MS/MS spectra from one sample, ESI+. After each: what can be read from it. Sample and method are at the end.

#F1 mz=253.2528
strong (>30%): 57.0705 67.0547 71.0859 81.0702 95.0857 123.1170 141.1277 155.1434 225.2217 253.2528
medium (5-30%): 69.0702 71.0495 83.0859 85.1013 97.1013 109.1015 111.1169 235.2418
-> Composition C17H33O+; not identified further. Class: Fatty Acyls. (p = 1.00). It comes off at 414 s.
Peaks: 253.2528 precursor | 235.2418 C17H31+ (H2O lost) | 225.2217 C15H29O+ (C2H4 lost) | 155.1434 C10H19O+ (C7H14 lost) | 141.1277 C9H17O+ | 123.1170 C9H15+ | 111.1169 C8H15+ | 109.1015 C8H13+ | 97.1013 C7H13+ | 95.0857 C7H11+ | 85.1013 C6H13+ | 83.0859 C6H11+ | 81.0702 C6H9+ | 71.0859 C5H11+ | 71.0495 C4H7O+ | 69.0702 C5H9+ | 67.0547 C5H7+ | 57.0705 C4H9+

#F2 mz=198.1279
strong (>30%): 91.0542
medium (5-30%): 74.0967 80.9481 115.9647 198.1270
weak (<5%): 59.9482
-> Composition C14H16N+; not identified further. (p = 0.99). It comes off at 533 s.
Peaks: 198.1270 precursor | 91.0542 C7H7+

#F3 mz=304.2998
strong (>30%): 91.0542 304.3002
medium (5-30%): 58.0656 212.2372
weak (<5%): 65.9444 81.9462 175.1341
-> Benzododecinium, CCCCCCCCCCCC[N+](C)(C)Cc1ccccc1 or a close isomer (C21H38N, [M]+). Class: Benzene and substituted derivatives. (p = 0.96). It comes off at 373 s.
Ranked candidates for C21H38N [M]+: 96% Benzododecinium, CCCCCCCCCCCC[N+](C)(C)Cc1ccccc1 | 4% none of these
Peaks: 304.3002 precursor | 212.2372 C14H30N+ (C7H8 lost) | 91.0542 C7H7+ | 58.0656 C3H8N+

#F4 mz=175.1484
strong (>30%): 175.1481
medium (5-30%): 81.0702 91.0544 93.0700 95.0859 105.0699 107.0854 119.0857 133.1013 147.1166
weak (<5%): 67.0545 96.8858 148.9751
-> Composition C13H19+; not identified further. (p = 1.00). It comes off at 282 s.
Ranked candidates for C13H20O [M+H-H2O]+: 12% 2,5,5-trimethyl-1,3,6,7-tetrahydronaphthalen-2-ol, CC1(O)CC=C2C(=CCCC2(C)C)C1 | 3% CC1=CC2=CC(O)CC(C)(C)C2CC1 (in silico) | 85% none of these
Peaks: 175.1481 precursor | 147.1166 C11H15+ (C2H4 lost) | 133.1013 C10H13+ (C3H6 lost) | 119.0857 C9H11+ (C4H8 lost) | 107.0854 C8H11+ (C5H8 lost) | 105.0699 C8H9+ (C5H10 lost) | 95.0859 C7H11+ (C6H8 lost) | 93.0700 C7H9+ (C6H10 lost) | 91.0544 C7H7+ (C6H12 lost) | 81.0702 C6H9+ (C7H10 lost) | 67.0545 C5H7+

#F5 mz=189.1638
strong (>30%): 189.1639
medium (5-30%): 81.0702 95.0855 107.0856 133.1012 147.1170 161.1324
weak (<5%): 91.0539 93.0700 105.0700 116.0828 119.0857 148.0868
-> Composition C14H21+; not identified further. (p = 1.00). It comes off at 330 s.
Peaks: 189.1639 precursor | 161.1324 C12H17+ (C2H4 lost) | 147.1170 C11H15+ (C3H6 lost) | 133.1012 C10H13+ (C4H8 lost) | 119.0857 C9H11+ (C5H10 lost) | 107.0856 C8H11+ (C6H10 lost) | 105.0700 C8H9+ (C6H12 lost) | 95.0855 C7H11+ (C7H10 lost) | 93.0700 C7H9+ (C7H12 lost) | 91.0539 C7H7+ (C7H14 lost) | 81.0702 C6H9+

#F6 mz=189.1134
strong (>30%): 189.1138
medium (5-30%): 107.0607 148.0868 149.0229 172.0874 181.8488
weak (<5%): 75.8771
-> Composition C10H13N4+; not identified further. (p = 0.99). It comes off at 536 s.
Peaks: 189.1138 precursor | 172.0874 C10H10N3+ (NH3 lost) | 148.0868 C8H10N3+ (C2H3N lost) | 107.0607 C6H7N2+ (C4H6N2 lost)

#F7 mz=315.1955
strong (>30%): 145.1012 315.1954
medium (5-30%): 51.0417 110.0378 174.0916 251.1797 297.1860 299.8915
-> Composition C20H27O3+; not identified further. (p = 0.99). It comes off at 262 s.
Ranked candidates for C20H26O3 [M+H]+: 11% CC12CCC3C(CC=C4C=C(C(=O)O)CCC43C)C1CCC2=O | 4% CC1=CC2CC3(CCC45C(=O)OC(CC4C)C4CC1C3C45)CO2 | 85% none of these
Peaks: 315.1954 precursor | 297.1860 C20H25O2+ (H2O lost) | 251.1797 C19H23+ (CH2O2 + H2O lost) | 145.1012 C11H13+

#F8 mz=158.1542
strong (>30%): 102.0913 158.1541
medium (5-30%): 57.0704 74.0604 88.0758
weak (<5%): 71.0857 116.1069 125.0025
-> C9H20NO+; most likely C9H19NO as [M+H]+. No structure assigned. (p = 0.96). It comes off at 274 s.
Peaks: 158.1541 precursor | 116.1069 C6H14NO+ (C3H6 lost) | 102.0913 C5H12NO+ (C4H8 lost) | 88.0758 C4H10NO+ (C5H10 lost) | 74.0604 C3H8NO+ (C6H12 lost) | 71.0857 C5H11+ (C4H9NO lost) | 57.0704 C4H9+

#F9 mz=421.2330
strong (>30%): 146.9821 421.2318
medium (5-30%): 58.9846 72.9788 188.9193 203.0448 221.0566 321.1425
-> C18H39NaO7P+; most likely C18H39O7P as [M+Na]+. No structure assigned. Class: Organic phosphoric acids and derivatives. (p = 0.97). It comes off at 392 s.
Ranked candidates for C18H39O7P [M+Na]+: 17% Tri(butoxyethyl)phosphate, CCCCOCCOP(=O)(OCCOCCCC)OCCOCCCC | 83% none of these
Peaks: 421.2318 precursor | 203.0448 C6H13NaO4P+ | 146.9821 C2H5NaO4P+

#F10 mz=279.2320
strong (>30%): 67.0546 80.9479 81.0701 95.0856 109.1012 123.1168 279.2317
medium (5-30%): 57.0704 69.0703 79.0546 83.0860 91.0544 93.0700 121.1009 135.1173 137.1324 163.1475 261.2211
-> Composition C18H31O2+; not identified further. Class: Fatty Acyls. (p = 1.00). It comes off at 409 s.
Peaks: 279.2317 precursor | 261.2211 C18H29O+ (H2O lost) | 163.1475 C12H19+ | 137.1324 C10H17+ | 135.1173 C10H15+ | 123.1168 C9H15+ | 121.1009 C9H13+ | 109.1012 C8H13+ | 95.0856 C7H11+ | 93.0700 C7H9+ | 91.0544 C7H7+ | 83.0860 C6H11+ | 81.0701 C6H9+ | 79.0546 C6H7+ | 69.0703 C5H9+ | 67.0546 C5H7+ | 57.0704 C4H9+

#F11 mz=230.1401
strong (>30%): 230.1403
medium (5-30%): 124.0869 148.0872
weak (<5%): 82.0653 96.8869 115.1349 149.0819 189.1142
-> Composition C12H16N5+; not identified further. Class: Diazines. (p = 1.00). It comes off at 500 s.
Peaks: 230.1403 precursor | 189.1142 C10H13N4+ (C2H3N lost) | 149.0819 C7H9N4+ (C5H7N lost) | 148.0872 C8H10N3+ (C4H6N2 lost) | 124.0869 C6H10N3+ | 82.0653 C5H8N+

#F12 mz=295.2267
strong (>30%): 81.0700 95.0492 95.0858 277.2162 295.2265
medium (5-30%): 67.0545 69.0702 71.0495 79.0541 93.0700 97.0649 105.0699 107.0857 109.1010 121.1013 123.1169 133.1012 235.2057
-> Composition C18H31O3+; not identified further. (p = 0.99). It comes off at 350 s.
Peaks: 295.2265 precursor | 277.2162 C18H29O2+ (H2O lost) | 235.2057 C16H27O+ (C2H4O2 lost) | 133.1012 C10H13+ | 123.1169 C9H15+ | 121.1013 C9H13+ | 109.1010 C8H13+ | 107.0857 C8H11+ | 105.0699 C8H9+ | 97.0649 C6H9O+ | 95.0858 C7H11+ | 95.0492 C6H7O+ | 93.0700 C7H9+ | 81.0700 C6H9+ | 79.0541 C6H7+ | 71.0495 C4H7O+ | 69.0702 C5H9+ | 67.0545 C5H7+

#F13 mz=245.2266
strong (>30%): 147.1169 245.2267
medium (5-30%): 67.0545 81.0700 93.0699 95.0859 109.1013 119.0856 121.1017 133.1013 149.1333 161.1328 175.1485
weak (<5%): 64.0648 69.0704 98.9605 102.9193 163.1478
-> Composition C18H29+; not identified further. (p = 1.00). It comes off at 437 s.
Peaks: 245.2267 precursor | 175.1485 C13H19+ (C5H10 lost) | 163.1478 C12H19+ (C6H10 lost) | 161.1328 C12H17+ (C6H12 lost) | 149.1333 C11H17+ (C7H12 lost) | 147.1169 C11H15+ (C7H14 lost) | 133.1013 C10H13+ | 121.1017 C9H13+ | 119.0856 C9H11+ | 109.1013 C8H13+ | 95.0859 C7H11+ | 93.0699 C7H9+ | 81.0700 C6H9+ | 69.0704 C5H9+ | 67.0545 C5H7+

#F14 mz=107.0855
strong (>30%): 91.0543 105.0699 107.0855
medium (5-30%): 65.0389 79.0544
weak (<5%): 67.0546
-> Composition C8H11+; not identified further. (p = 1.00). It comes off at 333 s.
Peaks: 107.0855 precursor | 91.0543 C7H7+ (CH4 lost) | 79.0544 C6H7+ (C2H4 lost) | 67.0546 C5H7+ (C3H4 lost) | 65.0389 C5H5+ (C3H6 lost)

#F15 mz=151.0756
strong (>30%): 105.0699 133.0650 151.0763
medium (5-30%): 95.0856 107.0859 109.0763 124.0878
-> C9H11O2+; most likely C9H10O2 as [M+H]+. No structure assigned. (p = 0.94). It comes off at 368 s.
Ranked candidates for C9H10O2 [M+H]+: 30% Hydrocinnamic acid, O=C(O)CCc1ccccc1 | 5% CC(=O)c1cc(C)ccc1O | 65% none of these
Peaks: 151.0763 precursor | 133.0650 C9H9O+ (H2O lost) | 107.0859 C8H11+ (CO2 lost) | 105.0699 C8H9+ (CH2O2 lost) | 95.0856 C7H11+ (C2O2 lost)

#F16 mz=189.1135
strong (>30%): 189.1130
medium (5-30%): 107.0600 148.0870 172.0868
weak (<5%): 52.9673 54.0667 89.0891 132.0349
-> Composition C10H13N4+; not identified further. (p = 0.99). It comes off at 505 s.
Peaks: 189.1130 precursor | 172.0868 C10H10N3+ (NH3 lost) | 148.0870 C8H10N3+ (C2H3N lost) | 107.0600 C6H7N2+ (C4H6N2 lost)

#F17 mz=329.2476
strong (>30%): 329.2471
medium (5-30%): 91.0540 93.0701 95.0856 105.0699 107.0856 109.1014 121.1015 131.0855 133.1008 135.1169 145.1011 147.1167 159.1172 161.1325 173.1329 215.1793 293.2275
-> Composition C22H33O2+; not identified further. Class: Fatty Acyls. (p = 1.00). It comes off at 464 s.
Peaks: 329.2471 precursor | 293.2275 C22H29+ (2 H2O lost) | 215.1793 C16H23+ | 173.1329 C13H17+ | 161.1325 C12H17+ | 159.1172 C12H15+ | 147.1167 C11H15+ | 145.1011 C11H13+ | 135.1169 C10H15+ | 133.1008 C10H13+ | 131.0855 C10H11+ | 121.1015 C9H13+ | 109.1014 C8H13+ | 107.0856 C8H11+ | 105.0699 C8H9+ | 95.0856 C7H11+ | 93.0701 C7H9+ | 91.0540 C7H7+

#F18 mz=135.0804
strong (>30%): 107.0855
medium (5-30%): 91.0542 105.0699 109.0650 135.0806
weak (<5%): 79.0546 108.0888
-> Composition C9H11O+; not identified further. Class: Benzene and substituted derivatives. (p = 1.00). It comes off at 332 s.
Peaks: 135.0806 precursor | 109.0650 C7H9O+ (C2H2 lost) | 107.0855 C8H11+ (CO lost) | 105.0699 C8H9+ (CH2O lost) | 91.0542 C7H7+ (C2H4O lost)

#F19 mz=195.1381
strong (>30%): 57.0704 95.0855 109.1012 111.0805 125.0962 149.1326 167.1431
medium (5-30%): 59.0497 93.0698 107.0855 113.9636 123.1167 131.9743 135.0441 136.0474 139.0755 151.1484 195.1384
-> Composition C12H19O2+; not identified further. (p = 1.00). It comes off at 286 s.
Peaks: 195.1384 precursor | 167.1431 C11H19O+ (CO lost) | 151.1484 C11H19+ (CO2 lost) | 149.1326 C11H17+ (CH2O2 lost) | 139.0755 C8H11O2+ (C4H8 lost) | 125.0962 C8H13O+ (C4H6O lost) | 123.1167 C9H15+ (C3H4O2 lost) | 111.0805 C7H11O+ (C5H8O lost) | 109.1012 C8H13+ (C4H6O2 lost) | 107.0855 C8H11+ (C4H8O2 lost) | 95.0855 C7H11+ | 93.0698 C7H9+ | 59.0497 C3H7O+ | 57.0704 C4H9+

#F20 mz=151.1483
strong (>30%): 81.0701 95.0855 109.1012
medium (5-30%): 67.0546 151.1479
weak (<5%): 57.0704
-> Composition C11H19+; not identified further. (p = 1.00). It comes off at 281 s.
Peaks: 151.1479 precursor | 109.1012 C8H13+ (C3H6 lost) | 95.0855 C7H11+ (C4H8 lost) | 81.0701 C6H9+ (C5H10 lost) | 67.0546 C5H7+ (C6H12 lost)

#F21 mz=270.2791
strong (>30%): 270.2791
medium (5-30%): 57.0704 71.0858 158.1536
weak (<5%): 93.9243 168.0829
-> C17H36NO+; most likely C17H35NO as [M+H]+. No structure assigned. (p = 0.97). It comes off at 471 s.
Ranked candidates for C17H35NO [M+H]+: 28% N,N-bis(2-ethylhexyl)formamide, CCCCC(CC)CN(C=O)CC(CC)CCCC | 6% N,N-dioctylformamide, CCCCCCCCN(C=O)CCCCCCCC | 4% N-octylnonanamide, CCCCCCCCNC(=O)CCCCCCCC | 62% none of these
Peaks: 270.2791 precursor | 158.1536 C9H20NO+ | 71.0858 C5H11+ | 57.0704 C4H9+

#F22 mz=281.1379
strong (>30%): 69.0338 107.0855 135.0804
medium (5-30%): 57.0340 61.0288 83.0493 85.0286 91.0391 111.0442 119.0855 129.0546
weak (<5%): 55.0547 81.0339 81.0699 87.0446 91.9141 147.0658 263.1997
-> Composition C15H21O5+; not identified further. (p = 1.00). It comes off at 333 s.
Ranked candidates for C15H22O6 [M+H-H2O]+: 27% Cc1ccc(C2OC(CO)C(O)C(C(O)CO)O2)cc1C | 9% Cc1ccc(C2OCC(O)C(C(O)C(O)CO)O2)cc1C | 7% Cc1ccc(C2OCC(O)C(C(O)C(O)CO)O2)c(C)c1 | 57% none of these
Peaks: 135.0804 C9H11O+ | 129.0546 C6H9O3+ | 119.0855 C9H11+ | 111.0442 C6H7O2+ | 107.0855 C8H11+ | 91.0391 C3H7O3+ | 85.0286 C4H5O2+ | 83.0493 C5H7O+ | 69.0338 C4H5O+ | 61.0288 C2H5O2+ | 57.0340 C3H5O+ | 55.0547 C4H7+

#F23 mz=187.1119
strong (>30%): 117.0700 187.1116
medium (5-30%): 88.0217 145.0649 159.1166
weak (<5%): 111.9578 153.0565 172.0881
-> Composition C13H15O+; not identified further. (p = 1.00). It comes off at 364 s.
Peaks: 187.1116 precursor | 172.0881 C12H12O+• | 159.1166 C12H15+ (CO lost) | 145.0649 C10H9O+ (C3H6 lost) | 117.0700 C9H9+ (C4H6O lost)

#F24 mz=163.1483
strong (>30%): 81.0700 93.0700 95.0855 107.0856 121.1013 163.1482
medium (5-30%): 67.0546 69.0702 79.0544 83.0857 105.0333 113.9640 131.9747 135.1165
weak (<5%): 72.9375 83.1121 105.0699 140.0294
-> Composition C12H19+; not identified further. May be an in-source fragment. (p = 0.99). It comes off at 258 s.
Peaks: 163.1482 precursor | 135.1165 C10H15+ (C2H4 lost) | 121.1013 C9H13+ (C3H6 lost) | 107.0856 C8H11+ (C4H8 lost) | 105.0699 C8H9+ (C4H10 lost) | 95.0855 C7H11+ (C5H8 lost) | 93.0700 C7H9+ (C5H10 lost) | 83.0857 C6H11+ (C6H8 lost) | 81.0700 C6H9+ (C6H10 lost) | 79.0544 C6H7+ (C6H12 lost) | 69.0702 C5H9+ (C7H10 lost) | 67.0546 C5H7+ (C7H12 lost)

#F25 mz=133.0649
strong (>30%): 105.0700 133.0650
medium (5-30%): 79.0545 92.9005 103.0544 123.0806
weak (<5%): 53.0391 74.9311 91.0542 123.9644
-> Composition C9H9O+; not identified further. Class: Benzene and substituted derivatives. (p = 1.00). It comes off at 380 s.
Peaks: 133.0650 precursor | 105.0700 C8H9+ (CO lost) | 103.0544 C8H7+ (CH2O lost) | 91.0542 C7H7+ (C2H2O lost) | 79.0545 C6H7+ (C3H2O lost) | 53.0391 C4H5+ (C5H4O lost)

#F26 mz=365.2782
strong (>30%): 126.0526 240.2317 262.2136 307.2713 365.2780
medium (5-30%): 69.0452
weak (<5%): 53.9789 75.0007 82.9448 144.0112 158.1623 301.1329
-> Lauramidopropyl betaine, CCCCCCCCCCCC(=O)NCCC[N+](C)(C)CC(=O)[O-] or a close isomer (C19H38N2O3, [M+Na]+). Class: Carboxylic acids and derivatives. (p = 0.94). It comes off at 293 s.
Ranked candidates for C19H38N2O3 [M+Na]+: 94% Lauramidopropyl betaine, CCCCCCCCCCCC(=O)NCCC[N+](C)(C)CC(=O)[O-] | 6% none of these
Peaks: 365.2780 precursor | 307.2713 C17H36N2NaO+ (C2H2O2 lost) | 262.2136 C15H29NNaO+ | 240.2317 C15H30NO+ | 126.0526 C4H9NNaO2+ | 69.0452 C3H5N2+

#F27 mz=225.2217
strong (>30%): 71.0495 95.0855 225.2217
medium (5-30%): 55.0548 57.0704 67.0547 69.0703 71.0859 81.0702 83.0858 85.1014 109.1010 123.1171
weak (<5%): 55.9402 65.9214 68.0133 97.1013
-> Composition C15H29O+; not identified further. (p = 1.00). It comes off at 415 s.
Peaks: 225.2217 precursor | 123.1171 C9H15+ | 109.1010 C8H13+ | 97.1013 C7H13+ | 95.0855 C7H11+ | 85.1014 C6H13+ | 83.0858 C6H11+ | 81.0702 C6H9+ | 71.0859 C5H11+ | 71.0495 C4H7O+ | 69.0703 C5H9+ | 67.0547 C5H7+ | 57.0704 C4H9+ | 55.0548 C4H7+

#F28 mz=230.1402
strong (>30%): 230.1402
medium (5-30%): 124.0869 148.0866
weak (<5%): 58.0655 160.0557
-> Composition C12H16N5+; not identified further. (p = 0.94). It comes off at 440 s.
Peaks: 230.1402 precursor | 148.0866 C8H10N3+ (C4H6N2 lost) | 124.0869 C6H10N3+ | 58.0655 C3H8N+

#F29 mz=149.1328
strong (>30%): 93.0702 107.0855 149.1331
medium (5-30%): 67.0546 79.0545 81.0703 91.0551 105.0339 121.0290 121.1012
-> Composition C11H17+; not identified further. (p = 1.00). It comes off at 397 s.
Peaks: 149.1331 precursor | 121.1012 C9H13+ (C2H4 lost) | 107.0855 C8H11+ (C3H6 lost) | 93.0702 C7H9+ (C4H8 lost) | 91.0551 C7H7+ (C4H10 lost) | 81.0703 C6H9+ (C5H8 lost) | 79.0545 C6H7+ (C5H10 lost) | 67.0546 C5H7+ (C6H10 lost)

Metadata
Sample origin: Mus musculus
MS platform: Q Exactive
Treatment: vehicle (borate-buffered saline)
Method: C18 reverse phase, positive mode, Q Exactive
Time: day 64
Material: blood plasma
Strain: C57BL/6N
Latitude and longitude as deposited: 40.10 N, 107.25 W
Setting: normal light:dark cycle
Social defeat: no (home cage control)
Project: ONR Primary - plasma
